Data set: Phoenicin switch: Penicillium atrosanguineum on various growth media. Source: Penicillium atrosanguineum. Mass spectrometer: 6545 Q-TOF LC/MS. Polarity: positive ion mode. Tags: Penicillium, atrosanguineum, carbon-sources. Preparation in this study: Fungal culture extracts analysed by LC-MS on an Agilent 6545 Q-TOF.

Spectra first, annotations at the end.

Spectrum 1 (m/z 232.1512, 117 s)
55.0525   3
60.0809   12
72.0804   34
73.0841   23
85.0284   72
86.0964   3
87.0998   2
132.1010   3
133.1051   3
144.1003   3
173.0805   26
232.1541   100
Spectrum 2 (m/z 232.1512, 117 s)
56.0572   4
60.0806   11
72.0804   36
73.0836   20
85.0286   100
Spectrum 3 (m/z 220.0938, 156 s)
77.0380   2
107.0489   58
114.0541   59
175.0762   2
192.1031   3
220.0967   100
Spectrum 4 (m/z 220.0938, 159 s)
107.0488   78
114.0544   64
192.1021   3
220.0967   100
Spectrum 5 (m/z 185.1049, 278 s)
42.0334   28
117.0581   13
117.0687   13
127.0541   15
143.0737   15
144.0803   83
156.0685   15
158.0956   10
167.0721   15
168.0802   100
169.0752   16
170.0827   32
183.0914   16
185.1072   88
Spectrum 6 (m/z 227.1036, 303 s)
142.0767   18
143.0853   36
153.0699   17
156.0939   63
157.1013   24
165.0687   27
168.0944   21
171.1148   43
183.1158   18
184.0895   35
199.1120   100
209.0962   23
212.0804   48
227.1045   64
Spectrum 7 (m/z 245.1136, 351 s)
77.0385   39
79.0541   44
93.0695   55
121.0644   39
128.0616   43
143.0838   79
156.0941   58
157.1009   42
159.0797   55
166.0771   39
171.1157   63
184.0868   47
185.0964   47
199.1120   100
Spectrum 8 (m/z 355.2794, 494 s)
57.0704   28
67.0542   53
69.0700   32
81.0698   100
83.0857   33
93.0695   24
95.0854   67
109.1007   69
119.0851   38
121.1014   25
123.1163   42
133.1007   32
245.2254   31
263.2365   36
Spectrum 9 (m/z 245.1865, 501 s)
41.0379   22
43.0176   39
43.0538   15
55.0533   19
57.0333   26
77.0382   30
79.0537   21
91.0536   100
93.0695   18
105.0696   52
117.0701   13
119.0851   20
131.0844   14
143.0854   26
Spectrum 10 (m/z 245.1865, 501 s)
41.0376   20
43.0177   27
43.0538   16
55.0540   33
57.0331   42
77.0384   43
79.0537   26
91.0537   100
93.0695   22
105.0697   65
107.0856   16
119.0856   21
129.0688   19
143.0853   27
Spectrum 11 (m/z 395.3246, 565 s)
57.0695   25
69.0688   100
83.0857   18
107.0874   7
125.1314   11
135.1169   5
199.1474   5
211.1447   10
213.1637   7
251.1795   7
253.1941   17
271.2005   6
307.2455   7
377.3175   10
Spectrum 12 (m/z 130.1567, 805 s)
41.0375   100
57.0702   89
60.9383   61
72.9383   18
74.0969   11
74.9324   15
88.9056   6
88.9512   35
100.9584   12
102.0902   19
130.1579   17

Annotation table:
1 (232.1512): Ion formula C11H22NO4+; adduct and structure open.
Peak assignments: 60.0809: C3H10N+ (loss of C8H12O4) | 72.0804: C4H10N+ (loss of C7H12O4) | 85.0284: C4H5O2+ (loss of C7H17NO2) | 132.1010: C6H14NO2+ (loss of C5H8O2) | 173.0805: C8H13O4+ (loss of C3H9N) | 232.1541: C11H22NO4+ (precursor)
2 (232.1512): Ion formula C11H22NO4+; adduct and structure open.
Peak assignments: 60.0806: C3H10N+ (loss of C8H12O4) | 72.0804: C4H10N+ (loss of C7H12O4) | 85.0286: C4H5O2+ (loss of C7H17NO2)
3 (220.0938): Ion formula C12H14NO3+; adduct and structure open.
Peak assignments: 107.0489: C7H7O+ (loss of C5H7NO2) | 114.0541: C5H8NO2+ (loss of C7H6O) | 220.0967: C12H14NO3+ (precursor)
4 (220.0938): Ion formula C12H14NO3+; adduct and structure open.
Peak assignments: 107.0488: C7H7O+ (loss of C5H7NO2) | 114.0544: C5H8NO2+ (loss of C7H6O) | 220.0967: C12H14NO3+ (precursor)
5 (185.1049): Ion formula C12H13N2+; adduct and structure open.
Peak assignments: 42.0334: C2H4N+ (loss of C10H9N) | 117.0581: C8H7N+• | 117.0687: C9H9+ (loss of C3H4N2) | 127.0541: C10H7+ (loss of C2H6N2) | 143.0737: C10H9N+• | 144.0803: C10H10N+ (loss of C2H3N) | 156.0685: C10H8N2+• | 158.0956: C11H12N+ (loss of HCN) | 167.0721: C12H9N+• | 168.0802: C12H10N+ (loss of NH3) | 169.0752: C11H9N2+ (loss of CH4) | 185.1072: C12H13N2+ (precursor)
6 (227.1036): Ion formula C15H15O2+; adduct and structure open.
Peak assignments: 142.0767: C11H10+• | 143.0853: C11H11+ (loss of C4H4O2) | 153.0699: C12H9+ (loss of C3H6O2) | 156.0939: C12H12+• | 157.1013: C12H13+ (loss of C3H2O2) | 165.0687: C13H9+ (loss of C2H6O2) | 183.1158: C14H15+ (loss of CO2) | 199.1120: C14H15O+ (loss of CO) | 209.0962: C15H13O+ (loss of H2O) | 227.1045: C15H15O2+ (precursor)
7 (245.1136): Ion formula C15H17O3+; adduct and structure open.
Peak assignments: 77.0385: C6H5+ (loss of C9H12O3) | 79.0541: C6H7+ (loss of C9H10O3) | 93.0695: C7H9+ (loss of C8H8O3) | 121.0644: C8H9O+ (loss of C7H8O2) | 128.0616: C10H8+• | 156.0941: C12H12+• | 157.1009: C12H13+ (loss of C3H4O3) | 159.0797: C11H11O+ (loss of C4H6O2) | 166.0771: C13H10+• | 171.1157: C13H15+ (loss of C2H2O3) | 184.0868: C13H12O+• | 185.0964: C13H13O+ (loss of C2H4O2) | 199.1120: C14H15O+ (loss of CH2O2)
8 (355.2794): Level 4: C19H40O4 | [M+Na]+.
Peak assignments: 57.0704: C4H9+ | 67.0542: C5H7+ | 69.0700: C5H9+ | 81.0698: C6H9+ | 83.0857: C6H11+ | 93.0695: C7H9+ | 95.0854: C7H11+ | 109.1007: C8H13+ | 119.0851: C9H11+ | 121.1014: C9H13+ | 123.1163: C9H15+ | 133.1007: C10H13+ | 245.2254: C18H29+ (loss of CH11NaO4) | 263.2365: C18H31O+ (loss of CH9NaO3)
9 (245.1865): Formula only (level 4): C15H26O, [M+Na]+.
Peak assignments: 41.0379: C3H5+ | 43.0176: C2H3O+ | 43.0538: C3H7+ | 55.0533: C4H7+ (loss of C11H19NaO) | 57.0333: C3H5O+ (loss of C12H21Na) | 77.0382: C6H5+ (loss of C9H21NaO) | 79.0537: C6H7+ (loss of C9H19NaO) | 91.0536: C7H7+ (loss of C8H19NaO) | 93.0695: C7H9+ (loss of C8H17NaO) | 105.0696: C8H9+ (loss of C7H17NaO) | 119.0851: C9H11+ (loss of C6H15NaO)
10 (245.1865): Level 4: C15H26O | [M+Na]+.
Peak assignments: 41.0376: C3H5+ | 43.0177: C2H3O+ | 43.0538: C3H7+ | 55.0540: C4H7+ (loss of C11H19NaO) | 57.0331: C3H5O+ (loss of C12H21Na) | 77.0384: C6H5+ (loss of C9H21NaO) | 79.0537: C6H7+ (loss of C9H19NaO) | 91.0537: C7H7+ (loss of C8H19NaO) | 93.0695: C7H9+ (loss of C8H17NaO) | 105.0697: C8H9+ (loss of C7H17NaO) | 107.0856: C8H11+ (loss of C7H15NaO) | 119.0856: C9H11+ (loss of C6H15NaO)
11 (395.3246): Formula C23H42N2O3 ([M+H]+), rings plus double bonds: 4. No structure assigned.
Peak assignments: 57.0695: C4H9+ | 69.0688: C5H9+ | 83.0857: C6H11+ | 125.1314: C9H17+ | 135.1169: C10H15+ | 199.1474: C15H19+ (loss of C8H24N2O3) | 211.1447: C11H19N2O2+ (loss of C12H24O) | 213.1637: C16H21+ (loss of C7H22N2O3) | 271.2005: C14H27N2O3+ (loss of C9H16) | 377.3175: C23H41N2O2+ (loss of H2O)
12 (130.1567): Ion formula C8H20N+; adduct and structure open. Class: Organonitrogen compounds.
Peak assignments: 41.0375: C3H5+ (loss of C5H15N) | 57.0702: C4H9+ (loss of C4H11N) | 74.0969: C4H12N+ (loss of C4H8) | 130.1579: C8H20N+ (precursor)
